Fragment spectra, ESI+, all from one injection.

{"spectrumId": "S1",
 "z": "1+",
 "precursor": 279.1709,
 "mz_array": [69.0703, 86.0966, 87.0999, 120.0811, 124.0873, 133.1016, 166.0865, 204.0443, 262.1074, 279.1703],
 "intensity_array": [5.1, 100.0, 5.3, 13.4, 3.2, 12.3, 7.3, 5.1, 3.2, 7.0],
 "ann": ["C5H9+", "C5H12N+", "", "C8H10N+", "", "", "C9H12NO2+", "", "", "precursor"]}
-> Tentative: H-Leu-Phe-OH (C15H22N2O3, [M+H]+), CC(C)CC(N)C(=O)NC(Cc1ccccc1)C(=O)O, or a close isomer. Retention 2.5 min.

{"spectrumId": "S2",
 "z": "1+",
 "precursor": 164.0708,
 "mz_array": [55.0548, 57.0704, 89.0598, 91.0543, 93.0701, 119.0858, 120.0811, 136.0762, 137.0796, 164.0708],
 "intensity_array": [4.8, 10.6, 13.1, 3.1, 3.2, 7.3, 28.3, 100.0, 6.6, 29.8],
 "ann": ["C4H7+", "", "", "", "", "", "C8H10N+ loss of CO2", "C8H10NO+ loss of CO", "", "precursor"]}
-> Composition C9H10NO2+; not identified further. (p = 0.95). Retention 2.7 min.

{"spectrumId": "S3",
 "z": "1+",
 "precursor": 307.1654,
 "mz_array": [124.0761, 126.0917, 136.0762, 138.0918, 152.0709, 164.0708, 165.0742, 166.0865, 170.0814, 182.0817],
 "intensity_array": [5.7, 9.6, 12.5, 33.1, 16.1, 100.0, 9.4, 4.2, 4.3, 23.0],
 "ann": ["C7H10NO+", "C7H12NO+", "C8H10NO+", "C8H12NO+", "C8H10NO2+", "C9H10NO2+", "", "C9H12NO2+", "C8H12NO3+", "C9H12NO3+"]}
-> Composition C16H23N2O4+; not identified further. (p = 0.99). Retention 2.9 min.

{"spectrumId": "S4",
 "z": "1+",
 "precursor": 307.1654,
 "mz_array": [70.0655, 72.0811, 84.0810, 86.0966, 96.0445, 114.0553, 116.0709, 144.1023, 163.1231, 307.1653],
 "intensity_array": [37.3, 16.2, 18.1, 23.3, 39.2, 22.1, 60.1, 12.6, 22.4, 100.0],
 "ann": ["C4H8N+", "C4H10N+", "C5H10N+", "C5H12N+", "C5H6NO+", "C5H8NO2+", "C5H10NO2+", "C7H14NO2+", "C10H15N2+", "precursor"]}
-> Likely formula C16H22N2O4 ([M+H]+, ion C16H23N2O4+). (p = 0.79). Retention 2.4 min.

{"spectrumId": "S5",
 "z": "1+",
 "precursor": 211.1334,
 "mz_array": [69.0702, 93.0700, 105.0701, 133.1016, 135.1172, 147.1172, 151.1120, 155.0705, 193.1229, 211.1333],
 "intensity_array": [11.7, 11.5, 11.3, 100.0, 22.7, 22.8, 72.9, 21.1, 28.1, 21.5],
 "ann": ["C5H9+ (piece *CC=CCC)", "C7H9+", "C8H9+", "C10H13+ loss of C2H6O3", "", "C11H15+ loss of CH2O2 + H2O", "C10H15O+ (piece *C1CCC(=O)C1CC=CCC)", "C8H11O3+ (piece *CC1C(=O)CCC1CC(=O)O)", "C12H17O2+ loss of H2O", "precursor"]}
-> [M+H]+ of Jasmonic acid (C12H18O3); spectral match. CCC=CCC1C(=O)CCC1CC(=O)O. Retention 2.6 min.

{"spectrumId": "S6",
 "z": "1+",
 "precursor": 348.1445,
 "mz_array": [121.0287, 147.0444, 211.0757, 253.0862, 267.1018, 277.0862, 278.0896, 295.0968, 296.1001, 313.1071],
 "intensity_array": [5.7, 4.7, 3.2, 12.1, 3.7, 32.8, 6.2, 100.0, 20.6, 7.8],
 "ann": ["C7H5O2+", "C9H7O2+", "", "C16H13O3+ loss of C2H9NO3", "", "C18H13O3+ loss of H9NO3", "", "C18H15O4+ loss of 2 H2O + NH3", "", "C18H17O5+ loss of H2O + NH3"]}
-> Likely formula C18H18O6 ([M+NH4]+, ion C18H22NO6+). (p = 0.98). Retention 3.0 min.
Candidates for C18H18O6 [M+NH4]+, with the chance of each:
O=C(O)CCc1ccc(Oc2cc(CCC(=O)O)ccc2O)cc1 (9%)
O=C(O)CCc1ccc(O)c(-c2cc(CCC(=O)O)ccc2O)c1 (8%)
O=C(O)CC(c1cccc(O)c1)C(CC(=O)O)c1cccc(O)c1 (in silico) (3%)
not listed (80%)

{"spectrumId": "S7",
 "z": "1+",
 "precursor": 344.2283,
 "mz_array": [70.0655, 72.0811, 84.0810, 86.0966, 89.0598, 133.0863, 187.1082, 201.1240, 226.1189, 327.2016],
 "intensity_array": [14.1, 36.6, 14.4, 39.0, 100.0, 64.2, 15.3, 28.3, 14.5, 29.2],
 "ann": ["", "", "", "", "C4H9O2+", "C6H13O3+", "", "", "", "C14H31O8+ loss of NH3"]}
-> Composition C14H34NO8+; not identified further. (p = 1.00). Retention 2.2 min.

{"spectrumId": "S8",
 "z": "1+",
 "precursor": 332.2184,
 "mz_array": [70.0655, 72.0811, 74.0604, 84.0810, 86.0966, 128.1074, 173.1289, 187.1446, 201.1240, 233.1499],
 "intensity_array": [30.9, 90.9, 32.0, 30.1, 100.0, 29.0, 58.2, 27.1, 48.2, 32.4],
 "ann": ["C4H8N+", "C4H10N+", "C3H8NO+", "C5H10N+", "C5H12N+", "C7H14NO+", "C8H17N2O2+", "C9H19N2O2+", "C9H17N2O3+", "C10H21N2O4+ loss of C5H9NO"]}
-> Likely formula C15H29N3O5 ([M+H]+, ion C15H30N3O5+). Likely class: Polypeptides. (p = 0.96). Retention 2.3 min.
Candidates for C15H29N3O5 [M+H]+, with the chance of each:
Val-Thr-Leu, CC(C)CC(NC(=O)C(NC(=O)C(N)C(C)C)C(C)O)C(=O)O (12%)
Val-Thr-Ile, CCC(C)C(NC(=O)C(NC(=O)C(N)C(C)C)C(C)O)C(=O)O (5%)
not listed (83%)

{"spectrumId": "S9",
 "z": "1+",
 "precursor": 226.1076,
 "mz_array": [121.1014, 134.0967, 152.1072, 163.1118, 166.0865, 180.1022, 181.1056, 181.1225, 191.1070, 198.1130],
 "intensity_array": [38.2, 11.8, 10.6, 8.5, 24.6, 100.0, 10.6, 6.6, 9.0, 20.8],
 "ann": ["C9H13+", "C9H12N+ loss of C2H4O4", "C9H14NO+ loss of C2H2O3", "", "C9H12NO2+ loss of C2H4O2", "C10H14NO2+ loss of CH2O2", "", "", "", "C10H16NO3+ loss of CO"]}
-> Likely formula C11H15NO4 ([M+H]+, ion C11H16NO4+). (p = 0.76). Retention 2.6 min.

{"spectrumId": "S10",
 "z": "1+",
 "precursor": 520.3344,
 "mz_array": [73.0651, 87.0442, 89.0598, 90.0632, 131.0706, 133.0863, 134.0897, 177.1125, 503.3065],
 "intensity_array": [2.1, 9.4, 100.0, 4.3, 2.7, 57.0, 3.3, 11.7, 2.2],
 "ann": ["C4H9O+", "C4H7O2+", "C4H9O2+ (piece *CCOCCO)", "", "C6H11O3+", "C6H13O3+ (piece *CCOCCOCCO)", "", "C8H17O4+ (piece *CCOCCOCCOCCO)", "C22H47O12+ loss of NH3"]}
-> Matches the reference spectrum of undecaethylene glycol. Formula C22H46O12, ion [M+NH4]+, structure OCCOCCOCCOCCOCCOCCOCCOCCOCCOCCOCCO. Retention 2.7 min.

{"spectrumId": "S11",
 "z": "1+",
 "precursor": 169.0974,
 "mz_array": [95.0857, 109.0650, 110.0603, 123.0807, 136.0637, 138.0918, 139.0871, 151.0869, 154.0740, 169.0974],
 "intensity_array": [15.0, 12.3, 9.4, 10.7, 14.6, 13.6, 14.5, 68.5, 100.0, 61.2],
 "ann": ["C7H11+ loss of CH2N2O2", "C7H9O+ loss of CH4N2O", "C6H8NO+ loss of C2H5NO", "", "C7H8N2O+•", "", "C7H11N2O+ loss of CH2O", "C8H11N2O+ loss of H2O", "C7H10N2O2+•", "precursor"]}
-> Likely formula C8H12N2O2 ([M+H]+, ion C8H13N2O2+). (p = 0.80). Retention 2.2 min.

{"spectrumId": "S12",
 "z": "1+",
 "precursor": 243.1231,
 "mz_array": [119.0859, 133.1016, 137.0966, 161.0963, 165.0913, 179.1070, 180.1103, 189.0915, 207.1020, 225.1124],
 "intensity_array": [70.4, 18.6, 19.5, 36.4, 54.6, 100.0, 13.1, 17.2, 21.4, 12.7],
 "ann": ["C9H11+", "C10H13+", "C9H13O+", "C11H13O+ loss of CH6O4", "C10H13O2+ loss of C2H6O3", "C11H15O2+ loss of CH2O2 + H2O", "", "C12H13O2+ loss of 3 H2O", "C12H15O3+ loss of 2 H2O", "C12H17O4+ loss of H2O"]}
-> Composition C12H19O5+; not identified further. (p = 1.00). Retention 2.6 min.

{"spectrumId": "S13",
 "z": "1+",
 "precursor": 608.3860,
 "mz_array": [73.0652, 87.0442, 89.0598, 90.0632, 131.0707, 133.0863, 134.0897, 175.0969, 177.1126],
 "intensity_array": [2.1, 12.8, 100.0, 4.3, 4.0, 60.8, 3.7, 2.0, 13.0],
 "ann": ["C4H9O+", "C4H7O2+", "C4H9O2+", "", "", "C6H13O3+", "", "", "C8H17O4+"]}
-> Level 3: C26H54O14 | [M+NH4]+ | HO-PEG13-OH or isomer | OCCOCCOCCOCCOCCOCCOCCOCCOCCOCCOCCOCCOCCO. Retention 2.8 min.

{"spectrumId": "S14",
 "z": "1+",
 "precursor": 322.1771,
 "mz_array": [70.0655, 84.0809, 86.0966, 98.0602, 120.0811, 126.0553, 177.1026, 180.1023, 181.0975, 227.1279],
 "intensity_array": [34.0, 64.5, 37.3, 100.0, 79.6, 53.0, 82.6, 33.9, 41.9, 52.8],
 "ann": ["C4H8N+", "C5H10N+", "C5H12N+", "C5H8NO+", "C8H10N+", "C6H8NO2+", "C10H13N2O+", "C10H14NO2+", "C9H13N2O2+", "C12H19O4+ loss of C4H5N3"]}
-> Likely formula C16H23N3O4 ([M+H]+, ion C16H24N3O4+). (p = 0.97). Retention 2.3 min.
Candidates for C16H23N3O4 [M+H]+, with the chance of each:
Gly-Phe-Val, CC(C)C(NC(=O)C(Cc1ccccc1)NC(=O)CN)C(=O)O (10%)
not listed (90%)

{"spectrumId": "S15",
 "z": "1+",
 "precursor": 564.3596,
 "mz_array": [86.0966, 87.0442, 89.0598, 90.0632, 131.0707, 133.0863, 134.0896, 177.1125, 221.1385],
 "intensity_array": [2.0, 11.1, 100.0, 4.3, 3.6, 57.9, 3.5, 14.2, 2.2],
 "ann": ["", "C4H7O2+", "C4H9O2+ (piece *CCOCCO)", "", "C6H11O3+", "C6H13O3+ (piece *CCOCCOCCO)", "", "C8H17O4+ (piece *CCOCCOCCOCCO)", "C10H21O5+ (piece *CCOCCOCCOCCOCCO)"]}
-> C24H50O13, seen as [M+NH4]+. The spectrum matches dodecaethylene glycol, OCCOCCOCCOCCOCCOCCOCCOCCOCCOCCOCCOCCO (MSI level 2). Retention 2.7 min.

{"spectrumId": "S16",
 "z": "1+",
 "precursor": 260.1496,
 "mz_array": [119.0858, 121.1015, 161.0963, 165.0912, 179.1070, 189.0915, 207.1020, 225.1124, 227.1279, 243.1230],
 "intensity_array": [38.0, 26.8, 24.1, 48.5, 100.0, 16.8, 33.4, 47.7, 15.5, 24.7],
 "ann": ["C9H11+", "C9H13+", "C11H13O+ loss of CH9NO4", "C10H13O2+ loss of C2H9NO3", "C11H15O2+ loss of CH7NO3", "C12H13O2+ loss of H9NO3", "C12H15O3+ loss of 2 H2O + NH3", "C12H17O4+ loss of H2O + NH3", "", "C12H19O5+ loss of NH3"]}
-> Composition C12H22NO5+; not identified further. (p = 1.00). Retention 2.7 min.

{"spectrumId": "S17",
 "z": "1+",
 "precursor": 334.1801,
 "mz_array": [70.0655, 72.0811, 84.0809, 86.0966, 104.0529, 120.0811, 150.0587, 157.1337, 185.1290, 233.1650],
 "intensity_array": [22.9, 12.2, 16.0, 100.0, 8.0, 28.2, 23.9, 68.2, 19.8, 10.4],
 "ann": ["C4H8N+", "C4H10N+", "C5H10N+", "C5H12N+", "C4H10NS+", "C8H10N+", "C5H12NO2S+", "C8H17N2O+", "C9H17N2O2+", "C14H21N2O+"]}
-> Likely formula C14H27N3O4S ([M+H]+, ion C14H28N3O4S+). (p = 0.96). Retention 2.2 min.

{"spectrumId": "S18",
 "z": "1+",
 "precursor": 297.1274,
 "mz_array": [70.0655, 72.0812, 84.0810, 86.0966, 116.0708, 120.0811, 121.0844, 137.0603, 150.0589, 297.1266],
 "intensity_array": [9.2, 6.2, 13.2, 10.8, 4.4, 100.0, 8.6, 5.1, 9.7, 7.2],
 "ann": ["C4H8N+", "C4H10N+", "C5H10N+", "C5H12N+", "", "C8H10N+", "", "", "C5H12NO2S+", "precursor"]}
-> Tentative: H-Phe-Met-OH (C14H20N2O3S, [M+H]+), CSCCC(NC(=O)C(N)Cc1ccccc1)C(=O)O, or a close isomer. Retention 2.2 min.

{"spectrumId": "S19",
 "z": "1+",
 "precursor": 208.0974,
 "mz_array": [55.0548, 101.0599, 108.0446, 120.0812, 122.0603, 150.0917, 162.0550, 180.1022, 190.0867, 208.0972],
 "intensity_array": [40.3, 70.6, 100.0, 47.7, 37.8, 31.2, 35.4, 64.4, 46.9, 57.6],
 "ann": ["C4H7+", "C5H9O2+", "C6H6NO+", "C8H10N+ loss of C3H4O3", "C7H8NO+ loss of C4H6O2", "C9H12NO+ loss of C2H2O2", "C9H8NO2+ loss of C2H6O", "C10H14NO2+ loss of CO", "C11H12NO2+ loss of H2O", "precursor"]}
-> Composition C11H14NO3+; not identified further. (p = 0.99). Retention 2.6 min.
Candidates, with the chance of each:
5-[2-formyl-5-(hydroxymethyl)pyrrol-1-yl]pentanoic acid, O=Cc1ccc(CO)n1CCCCC(=O)O as [M+H-H2O]+ (in silico) (6%)
CC(C)C1C(=O)OCc2ccc(C=O)n21 as [M+H]+ (6%)
CC(CC(=O)O)Cn1c(C=O)ccc1CO as [M+H-H2O]+ (in silico) (3%)
not listed (85%)

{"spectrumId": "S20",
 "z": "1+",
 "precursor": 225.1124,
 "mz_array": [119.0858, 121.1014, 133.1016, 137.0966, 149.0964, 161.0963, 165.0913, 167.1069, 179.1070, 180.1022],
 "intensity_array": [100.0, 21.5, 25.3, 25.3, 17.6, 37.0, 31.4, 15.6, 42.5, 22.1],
 "ann": ["C9H11+", "C9H13+", "C10H13+ loss of C2H4O4", "C9H13O+ loss of C3H4O3", "C10H13O+ loss of C2H4O3", "C11H13O+ loss of CH2O2 + H2O", "C10H13O2+ loss of C2H4O2", "C10H15O2+ loss of C2H2O2", "C11H15O2+ loss of CH2O2", ""]}
-> Composition C12H17O4+; not identified further. (p = 1.00). Retention 2.7 min.

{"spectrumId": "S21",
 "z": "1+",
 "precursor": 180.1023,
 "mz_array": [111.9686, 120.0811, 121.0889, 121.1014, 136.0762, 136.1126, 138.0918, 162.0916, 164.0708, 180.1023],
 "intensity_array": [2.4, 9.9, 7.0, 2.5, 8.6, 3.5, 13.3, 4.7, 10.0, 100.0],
 "ann": ["", "C8H10N+ loss of C2H4O2", "C8H11N+•", "C9H13+ loss of CHNO2", "C8H10NO+ loss of C2H4O", "C9H14N+ loss of CO2", "C8H12NO+ loss of C2H2O", "C10H12NO+ loss of H2O", "C9H10NO2+ loss of CH4", "precursor"]}
-> Composition C10H14NO2+; not identified further. (p = 1.00). Retention 3.0 min.

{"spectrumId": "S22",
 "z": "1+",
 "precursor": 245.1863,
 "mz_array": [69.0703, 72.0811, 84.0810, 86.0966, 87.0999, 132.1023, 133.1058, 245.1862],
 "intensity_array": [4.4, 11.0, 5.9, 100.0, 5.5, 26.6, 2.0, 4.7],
 "ann": ["C5H9+", "C4H10N+", "C5H10N+", "C5H12N+", "", "C6H14NO2+", "", "precursor"]}
-> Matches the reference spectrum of H-Leu-Ile-OH. Formula C12H24N2O3, ion [M+H]+, structure CCC(C)C(NC(=O)C(N)CC(C)C)C(=O)O. Regioisomers cannot be ruled out by MS2. Retention 2.5 min.

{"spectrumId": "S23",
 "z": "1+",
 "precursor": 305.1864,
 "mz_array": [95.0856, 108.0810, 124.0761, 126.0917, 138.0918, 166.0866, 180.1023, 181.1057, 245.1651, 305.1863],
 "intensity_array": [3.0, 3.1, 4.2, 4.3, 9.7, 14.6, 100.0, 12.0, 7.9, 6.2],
 "ann": ["", "", "C7H10NO+", "C7H12NO+", "C8H12NO+", "C9H12NO2+", "C10H14NO2+", "", "C15H21N2O+ loss of C2H4O2", "precursor"]}
-> Composition C17H25N2O3+; not identified further. (p = 0.98). Retention 3.0 min.

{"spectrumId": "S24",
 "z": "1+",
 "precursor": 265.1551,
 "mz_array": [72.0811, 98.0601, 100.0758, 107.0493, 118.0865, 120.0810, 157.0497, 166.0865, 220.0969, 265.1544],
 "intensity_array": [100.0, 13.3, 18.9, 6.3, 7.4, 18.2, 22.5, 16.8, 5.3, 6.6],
 "ann": ["C4H10N+", "", "C5H10NO+", "C7H7O+", "", "C8H10N+", "", "C9H12NO2+ loss of C5H9NO", "", "precursor"]}
-> Formula C14H20N2O3, ion [M+H]+. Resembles Valylphenylalanine (CC(C)C(N)C(=O)NC(Cc1ccccc1)C(=O)O) but not peak for peak; possibly an isomer. Retention 2.7 min.

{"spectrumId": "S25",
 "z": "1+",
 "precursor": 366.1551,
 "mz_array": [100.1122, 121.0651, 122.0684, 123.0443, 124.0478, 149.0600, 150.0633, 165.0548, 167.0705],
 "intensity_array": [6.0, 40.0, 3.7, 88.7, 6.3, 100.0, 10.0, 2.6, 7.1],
 "ann": ["", "C8H9O+", "", "C7H7O2+", "", "C9H9O2+", "", "", "C9H11O3+"]}
-> Likely formula C18H20O7 ([M+NH4]+, ion C18H24NO7+). (p = 0.93). Retention 3.0 min.

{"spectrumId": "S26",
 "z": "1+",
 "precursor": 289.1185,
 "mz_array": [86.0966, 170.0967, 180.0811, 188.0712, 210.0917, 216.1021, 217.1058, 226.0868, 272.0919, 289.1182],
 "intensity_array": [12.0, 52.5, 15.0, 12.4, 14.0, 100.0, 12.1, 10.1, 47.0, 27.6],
 "ann": ["C5H12N+", "C12H12N+", "C13H10N+", "C11H10NO2+", "C14H12NO+ loss of CH5NO3", "C13H14NO2+ loss of C2H3NO2", "", "C14H12NO2+ loss of CH5NO2", "C15H14NO4+ loss of NH3", "precursor"]}
-> Composition C15H17N2O4+; not identified further. (p = 1.00). Retention 2.4 min.

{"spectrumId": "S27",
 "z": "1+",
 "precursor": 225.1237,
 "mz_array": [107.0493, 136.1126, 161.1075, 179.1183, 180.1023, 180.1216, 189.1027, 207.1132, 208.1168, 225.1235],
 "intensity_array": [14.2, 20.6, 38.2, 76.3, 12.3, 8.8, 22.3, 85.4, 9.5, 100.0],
 "ann": ["C7H7O+", "C9H14N+ loss of C2H3NO3", "C10H13N2+ loss of CH2O2 + H2O", "C10H15N2O+ loss of CH2O2", "C10H14NO2+ loss of CH3NO", "", "C11H13N2O+ loss of 2 H2O", "C11H15N2O2+ loss of H2O", "", "precursor"]}
-> Likely formula C11H16N2O3 ([M+H]+, ion C11H17N2O3+). (p = 0.93). Retention 2.2 min.

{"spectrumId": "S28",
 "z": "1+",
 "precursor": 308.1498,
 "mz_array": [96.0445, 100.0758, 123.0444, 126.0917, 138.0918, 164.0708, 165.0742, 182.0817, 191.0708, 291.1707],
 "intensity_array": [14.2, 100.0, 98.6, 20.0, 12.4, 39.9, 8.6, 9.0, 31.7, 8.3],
 "ann": ["C5H6NO+", "C5H10NO+", "C7H7O2+", "C7H12NO+", "C8H12NO+", "C9H10NO2+", "", "C9H12NO3+", "C11H11O3+", ""]}
-> Composition C16H22NO5+; not identified further. (p = 0.93). Retention 2.9 min.

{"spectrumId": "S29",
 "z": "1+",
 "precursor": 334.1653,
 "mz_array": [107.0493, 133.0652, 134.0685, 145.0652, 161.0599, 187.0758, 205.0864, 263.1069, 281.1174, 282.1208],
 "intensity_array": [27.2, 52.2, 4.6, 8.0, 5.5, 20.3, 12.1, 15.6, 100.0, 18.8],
 "ann": ["C7H7O+", "C9H9O+", "", "C10H9O+", "C10H9O2+", "C12H11O2+", "C12H13O3+", "C18H15O2+ loss of H9NO3", "C18H17O3+ loss of 2 H2O + NH3", ""]}
-> Likely formula C18H20O5 ([M+NH4]+, ion C18H24NO5+). (p = 0.98). Retention 3.1 min.

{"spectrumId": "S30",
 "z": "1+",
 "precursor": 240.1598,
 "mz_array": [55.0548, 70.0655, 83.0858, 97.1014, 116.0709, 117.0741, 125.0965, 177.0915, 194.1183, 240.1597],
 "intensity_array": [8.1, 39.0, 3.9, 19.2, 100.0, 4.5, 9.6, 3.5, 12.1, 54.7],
 "ann": ["C4H7+", "C4H8N+", "C6H11+", "C7H13+", "C5H10NO2+", "", "C8H13O+", "", "", "precursor"]}
-> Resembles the [M+H-H2O]+ spectrum of 3-hydroxylauroyl proline (CCCCCCCCCC(O)CC(=O)N1CCCC1C(=O)O, m/z 296.2220); the precursor differs by -C4H8. That gives C13H22NO3+. The scaffold is a hypothesis. Retention 2.7 min.

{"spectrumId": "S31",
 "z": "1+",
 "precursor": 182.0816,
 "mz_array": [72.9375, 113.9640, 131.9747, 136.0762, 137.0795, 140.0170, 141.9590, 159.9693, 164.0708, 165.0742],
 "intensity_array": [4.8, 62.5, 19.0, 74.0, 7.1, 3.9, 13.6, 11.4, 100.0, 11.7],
 "ann": ["", "", "", "C8H10NO+ loss of CH2O2", "", "", "", "", "C9H10NO2+ loss of H2O", ""]}
-> Likely formula C9H11NO3 ([M+H]+, ion C9H12NO3+). (p = 0.90). Retention 2.7 min.

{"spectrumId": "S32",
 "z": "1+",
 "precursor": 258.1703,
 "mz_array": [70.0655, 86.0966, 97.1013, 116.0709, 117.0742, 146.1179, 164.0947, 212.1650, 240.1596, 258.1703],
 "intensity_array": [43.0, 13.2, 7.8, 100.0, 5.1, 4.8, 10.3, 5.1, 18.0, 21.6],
 "ann": ["C4H8N+", "", "C7H13+", "C5H10NO2+", "", "", "", "C12H22NO2+ loss of CH2O2", "C13H22NO3+ loss of H2O", "precursor"]}
-> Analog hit: 3-hydroxylauroyl proline | CCCCCCCCCC(O)CC(=O)N1CCCC1C(=O)O | [M+H]+ | delta -56.0626 | -C4H8. Likely C13H23NO4, observed as [M+H]+. Most simply C4H8 fewer (shorter chain), position undetermined. The link is tentative. Retention 2.9 min.

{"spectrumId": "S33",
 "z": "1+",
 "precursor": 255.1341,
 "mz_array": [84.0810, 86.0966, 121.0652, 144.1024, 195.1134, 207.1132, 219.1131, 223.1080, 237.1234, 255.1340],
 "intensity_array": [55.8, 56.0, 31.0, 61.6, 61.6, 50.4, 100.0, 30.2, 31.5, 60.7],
 "ann": ["C5H10N+", "C5H12N+", "C8H9O+", "C7H14NO2+", "C10H15N2O2+ loss of C2H4O2", "C11H15N2O2+ loss of CH4O2", "C12H15N2O2+ loss of 2 H2O", "C11H15N2O3+ loss of CH4O", "C12H17N2O3+ loss of H2O", "precursor"]}
-> Composition C12H19N2O4+; not identified further. (p = 1.00). Retention 2.2 min.

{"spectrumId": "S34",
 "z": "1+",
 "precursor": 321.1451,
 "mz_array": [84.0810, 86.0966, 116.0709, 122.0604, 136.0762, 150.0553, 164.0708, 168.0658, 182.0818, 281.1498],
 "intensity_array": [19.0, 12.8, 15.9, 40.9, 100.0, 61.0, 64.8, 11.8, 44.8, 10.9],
 "ann": ["C5H10N+", "C5H12N+", "C5H10NO2+", "C7H8NO+", "C8H10NO+", "C8H8NO2+", "C9H10NO2+", "C8H10NO3+", "C9H12NO3+", ""]}
-> Tentative composition C16H21N2O5+. This ion alone may not settle the call. (p = 0.90). Retention 2.5 min.

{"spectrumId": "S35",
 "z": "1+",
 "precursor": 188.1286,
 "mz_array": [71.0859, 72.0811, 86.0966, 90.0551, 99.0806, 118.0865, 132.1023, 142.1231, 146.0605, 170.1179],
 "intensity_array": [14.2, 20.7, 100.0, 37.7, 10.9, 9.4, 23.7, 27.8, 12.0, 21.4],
 "ann": ["C5H11+", "C4H10N+", "C5H12N+", "C3H8NO2+ loss of C6H10O", "C6H11O+ loss of C3H7NO2", "C5H12NO2+ loss of C4H6O", "C6H14NO2+ loss of C3H4O", "C8H16NO+ loss of CH2O2", "", "C9H16NO2+ loss of H2O"]}
-> Likely formula C9H17NO3 ([M+H]+, ion C9H18NO3+). (p = 0.97). Retention 2.7 min.

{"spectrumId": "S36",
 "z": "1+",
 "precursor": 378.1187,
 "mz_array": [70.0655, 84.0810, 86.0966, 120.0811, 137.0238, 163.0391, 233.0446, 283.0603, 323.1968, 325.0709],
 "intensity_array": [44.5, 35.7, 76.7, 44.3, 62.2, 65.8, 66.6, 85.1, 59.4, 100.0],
 "ann": ["", "", "", "", "C7H5O3+", "C9H7O3+", "C12H9O5+", "C16H11O5+ loss of C2H9NO3", "", "C18H13O6+ loss of 2 H2O + NH3"]}
-> Composition C18H20NO8+; not identified further. (p = 0.99). Retention 2.3 min.

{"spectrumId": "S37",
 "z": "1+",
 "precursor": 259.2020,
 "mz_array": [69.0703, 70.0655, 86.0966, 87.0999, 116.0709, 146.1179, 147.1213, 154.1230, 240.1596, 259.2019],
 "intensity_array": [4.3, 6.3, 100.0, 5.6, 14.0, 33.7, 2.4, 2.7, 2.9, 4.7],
 "ann": ["C5H9+", "C4H8N+", "C5H12N+", "", "C5H10NO2+", "C7H16NO2+", "", "", "", "precursor"]}
-> Likely formula C13H26N2O3 ([M+H]+, ion C13H27N2O3+). (p = 0.99). Retention 2.8 min.
Candidates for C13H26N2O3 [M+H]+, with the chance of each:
Leu-leu-ome, COC(=O)C(CC(C)C)NC(=O)C(N)CC(C)C (13%)
not listed (87%)

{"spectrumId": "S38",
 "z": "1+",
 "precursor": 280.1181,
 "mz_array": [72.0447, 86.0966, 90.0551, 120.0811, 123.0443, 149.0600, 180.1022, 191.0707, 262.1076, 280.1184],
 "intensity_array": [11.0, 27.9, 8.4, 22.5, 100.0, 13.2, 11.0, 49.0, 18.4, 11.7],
 "ann": ["C3H6NO+", "C5H12N+", "C3H8NO2+", "C8H10N+", "C7H7O2+", "C9H9O2+", "C10H14NO2+", "C11H11O3+ loss of C3H7NO2", "C14H16NO4+ loss of H2O", "precursor"]}
-> Composition C14H18NO5+; not identified further. (p = 0.97). Retention 2.6 min.

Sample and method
Organism or sample type: Homo sapiens
Mass spectrometer: Q Exactive
Preparation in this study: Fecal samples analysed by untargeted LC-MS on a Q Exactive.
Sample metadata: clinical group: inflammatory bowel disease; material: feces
Dataset: IBD Stool Samples Metabolomics
